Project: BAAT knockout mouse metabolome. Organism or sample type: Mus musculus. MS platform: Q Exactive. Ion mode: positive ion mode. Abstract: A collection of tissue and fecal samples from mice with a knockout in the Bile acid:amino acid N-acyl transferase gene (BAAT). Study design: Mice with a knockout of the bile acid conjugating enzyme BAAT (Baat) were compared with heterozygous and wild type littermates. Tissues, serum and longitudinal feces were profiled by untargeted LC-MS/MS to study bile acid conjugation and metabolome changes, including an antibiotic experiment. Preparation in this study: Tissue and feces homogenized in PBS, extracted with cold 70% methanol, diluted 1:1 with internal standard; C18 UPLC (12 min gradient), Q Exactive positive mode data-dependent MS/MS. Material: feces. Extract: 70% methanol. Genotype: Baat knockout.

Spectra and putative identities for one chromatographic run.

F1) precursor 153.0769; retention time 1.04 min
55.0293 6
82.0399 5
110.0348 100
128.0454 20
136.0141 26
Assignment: Peaks explained: 110.0348 C4H4N3O+, 82.0399 C3H4N3+, 55.0293 C2H3N2+. Composition C6H9N4O+; not identified further. (p = 0.99)

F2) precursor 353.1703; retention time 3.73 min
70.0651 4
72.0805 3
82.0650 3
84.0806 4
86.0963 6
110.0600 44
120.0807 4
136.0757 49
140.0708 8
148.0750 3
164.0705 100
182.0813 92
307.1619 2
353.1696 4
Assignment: Tentative composition C17H25N2O6+. This ion alone may not settle the call. (p = 0.55)

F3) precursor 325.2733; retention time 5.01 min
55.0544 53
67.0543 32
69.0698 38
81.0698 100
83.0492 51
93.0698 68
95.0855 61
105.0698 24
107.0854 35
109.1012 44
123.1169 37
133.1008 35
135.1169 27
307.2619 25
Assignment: Assigned ions: 93.0698 C7H9+, 81.0698 C6H9+. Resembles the [M+H-H2O]+ spectrum of FA 18:1;O2 (m/z 297.2424); the precursor differs by +C2H4. Ion formula C20H37O3+. Probably C2H4 more (chain two carbons longer, or two methyls); the site is not known. The formula is firmer than the structure.

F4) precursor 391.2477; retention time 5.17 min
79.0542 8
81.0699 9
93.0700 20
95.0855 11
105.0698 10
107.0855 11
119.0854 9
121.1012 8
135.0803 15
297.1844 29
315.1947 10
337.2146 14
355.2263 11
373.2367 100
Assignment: Main product ions: 373.2367 C23H33O4+, 297.1844 C20H25O2+. Composition C23H35O5+; not identified further. (p = 1.00)

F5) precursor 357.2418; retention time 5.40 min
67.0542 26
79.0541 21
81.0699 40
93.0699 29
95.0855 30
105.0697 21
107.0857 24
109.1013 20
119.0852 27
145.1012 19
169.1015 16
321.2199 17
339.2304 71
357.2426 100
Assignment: Fragment formulas: 339.2304 C23H31O2+, 81.0699 C6H9+. Composition C23H33O3+; not identified further. (p = 0.99)

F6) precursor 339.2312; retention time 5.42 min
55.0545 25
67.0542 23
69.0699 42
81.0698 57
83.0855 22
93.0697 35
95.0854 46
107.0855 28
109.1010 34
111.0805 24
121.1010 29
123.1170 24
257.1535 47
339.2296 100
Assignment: Peaks explained: 257.1535 C17H21O2+, 109.1010 C8H13+, 95.0854 C7H11+, 93.0697 C7H9+, 81.0698 C6H9+, 69.0699 C5H9+. Composition C23H31O2+; not identified further. (p = 0.95).
Ranked candidates for C23H34O4 [M+H-2H2O]+: Calcitroate, C=C1C(=CC=C2CCCC3(C)C2CCC3C(C)CC(=O)O)CC(O)CC1O 11%; CC(CC(=O)O)C1CCC2C3C(=O)CC4CC(=O)CCC4(C)C3CCC12C 7%; CC12CCCCC1CC(=O)C1C2CC(=O)C2(C)C(CCCC(=O)O)CCC12 5%; Digitoxigenin, CC12CCC(O)CC1CCC1C2CCC2(C)C(C3=CC(=O)OC3)CCC12O 5%; none of these 72%

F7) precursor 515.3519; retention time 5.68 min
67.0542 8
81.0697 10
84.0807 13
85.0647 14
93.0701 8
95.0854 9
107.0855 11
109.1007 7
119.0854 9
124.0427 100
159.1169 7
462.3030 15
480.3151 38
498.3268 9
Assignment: Assigned ions: 480.3151 C27H46NO4S+, 462.3030 C27H44NO3S+, 124.0427 C3H10NO2S+, 85.0647 C5H9O+. Ion C27H51N2O5S+, likely [M+NH4]+ of C27H47NO5S; structure open. Class: Steroids and steroid derivatives. (p = 0.91).
Ranked candidates for C27H47NO5S [M+NH4]+: CC(CCC(=O)NCCS(C)(=O)=O)C1CCC2C3C(O)CC4CC(O)CCC4(C)C3CCC12C 47%; CC(CCC(=O)NCCS(C)(=O)=O)C1CCC2C3CCC4CC(O)CCC4(C)C3CC(O)C12C 6%; none of these 47%

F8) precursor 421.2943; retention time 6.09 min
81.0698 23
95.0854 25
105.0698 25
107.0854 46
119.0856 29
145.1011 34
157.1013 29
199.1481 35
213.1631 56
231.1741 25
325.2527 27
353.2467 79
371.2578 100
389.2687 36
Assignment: Assigned ions: 371.2578 C24H35O3+, 353.2467 C24H33O2+. Level 3: C25H40O5 | [M+H]+ | COC(=O)CCC(C)C1CCC2C3C(O)CC4CC(O)CCC4(C)C3CC(=O)C12C or isomer. Compound class: Lipids and lipid-like molecules > Steroids and steroid derivatives.

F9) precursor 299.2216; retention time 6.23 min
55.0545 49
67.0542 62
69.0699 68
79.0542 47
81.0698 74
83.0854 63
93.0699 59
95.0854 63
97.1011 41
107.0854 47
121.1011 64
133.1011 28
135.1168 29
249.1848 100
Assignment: Peaks explained: 95.0854 C7H11+, 93.0699 C7H9+, 83.0854 C6H11+, 81.0698 C6H9+, 69.0699 C5H9+, 67.0542 C5H7+. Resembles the [M+H]+ spectrum of FA 18:2;O (m/z 297.2424); the precursor differs by +O -CH2. Formula C17H30O4, [M+H]+. The link is tentative.

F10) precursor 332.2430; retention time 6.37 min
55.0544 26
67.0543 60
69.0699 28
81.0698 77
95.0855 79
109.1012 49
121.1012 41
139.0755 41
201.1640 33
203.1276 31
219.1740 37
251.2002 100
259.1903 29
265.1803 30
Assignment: Assigned ions: 251.2002 C16H27O2+, 95.0855 C7H11+, 81.0698 C6H9+. Composition C17H34NO5+; not identified further. (p = 0.98)

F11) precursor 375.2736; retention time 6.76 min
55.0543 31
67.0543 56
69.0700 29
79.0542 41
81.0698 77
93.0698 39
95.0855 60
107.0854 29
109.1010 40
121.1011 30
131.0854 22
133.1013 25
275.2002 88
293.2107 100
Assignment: Assigned ions: 293.2107 C18H29O3+, 275.2002 C18H27O2+. Ion C20H39O6+, likely [M+H]+ of C20H38O6; structure open. Class: Fatty Acyls. (p = 0.99).
Ranked candidates for C20H38O6 [M+H]+: Dimethyl (+/-)-phloionate, COC(=O)CCCCCCCC(O)C(O)CCCCCCCC(=O)OC 11%; none of these 89%

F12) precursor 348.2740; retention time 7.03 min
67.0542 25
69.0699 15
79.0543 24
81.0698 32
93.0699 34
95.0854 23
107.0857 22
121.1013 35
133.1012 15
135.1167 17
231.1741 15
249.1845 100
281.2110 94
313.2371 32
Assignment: Peaks explained: 313.2371 C18H33O4+, 281.2110 C17H29O3+, 249.1845 C16H25O2+, 93.0699 C7H9+, 81.0698 C6H9+, 67.0542 C5H7+. Ion C18H38NO5+, likely [M+NH4]+ of C18H34O5; structure open. Class: Fatty Acyls. (p = 0.94).
Ranked candidates for C18H34O5 [M+NH4]+: COC(=O)CCCCCCCC(O)CCCCCCC(=O)OC (in silico) 11%; COC(=O)CCCCCCCCC(O)CCCCCC(=O)OC (in silico) 3%; none of these 86%

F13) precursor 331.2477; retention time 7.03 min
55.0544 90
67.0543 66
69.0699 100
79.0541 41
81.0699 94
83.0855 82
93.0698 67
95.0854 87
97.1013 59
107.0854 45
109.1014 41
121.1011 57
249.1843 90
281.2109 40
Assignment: Fragments: 81.0699 C6H9+, 69.0699 C5H9+. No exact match. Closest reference: MG 16:1 ([M+H]+ 329.2686), shifted by +1.9793 (+O -CH2). So [M+H]+ of C18H34O5. The formula is firmer than the structure.

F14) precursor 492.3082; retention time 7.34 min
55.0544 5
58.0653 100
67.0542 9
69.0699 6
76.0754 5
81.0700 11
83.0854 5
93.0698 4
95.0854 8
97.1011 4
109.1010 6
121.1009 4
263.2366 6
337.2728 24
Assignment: Assigned ions: 337.2728 C21H37O3+, 81.0700 C6H9+, 67.0542 C5H7+, 58.0653 C3H8N+. Ion C24H47NO7P+, likely [M+H]+ of C24H46NO7P; structure open. Class: Glycerophospholipids. (p = 0.91).
Ranked candidates for C24H46NO7P [M+H]+: CCCCCC=CCC=CCCCCCCCC(=O)OCC(O)COP(=O)(O)OCCNC (in silico) 16%; CCCCCC=CCC=CCCCCCCCC(=O)OC(CO)COP(=O)(O)OCCNC (in silico) 6%; none of these 78%

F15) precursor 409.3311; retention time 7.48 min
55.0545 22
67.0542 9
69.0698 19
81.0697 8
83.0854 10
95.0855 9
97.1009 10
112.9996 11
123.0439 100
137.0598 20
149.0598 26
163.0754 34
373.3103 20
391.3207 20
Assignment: Assigned ions: 163.0754 C10H11O2+, 123.0439 C7H7O2+. Ion C25H45O4+, likely [M+H]+ of C25H44O4; structure open. (p = 0.96)

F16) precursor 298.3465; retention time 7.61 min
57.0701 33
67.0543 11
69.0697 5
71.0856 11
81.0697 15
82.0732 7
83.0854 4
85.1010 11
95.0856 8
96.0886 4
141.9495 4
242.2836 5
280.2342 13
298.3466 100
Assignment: Fragments: 85.1010 C6H13+, 71.0856 C5H11+, 57.0701 C4H9+. Composition C20H44N+; not identified further. Class: Organonitrogen compounds. (p = 1.00)

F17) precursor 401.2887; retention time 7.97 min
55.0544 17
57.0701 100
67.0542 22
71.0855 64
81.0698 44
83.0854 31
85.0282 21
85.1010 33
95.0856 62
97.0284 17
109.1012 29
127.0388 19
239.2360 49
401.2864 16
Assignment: Peaks explained: 71.0855 C5H11+, 57.0701 C4H9+. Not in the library, but it fragments like Ascorbyl palmitate (CCCCCCCCCCCCCCCC(=O)OCC(O)C1OC(=O)C(O)=C1O) offset by -13.9793 = +H2 -O. That gives C22H40O6 ([M+H]+). Suggests a carbonyl reduced to CH2. The formula is firmer than the structure.
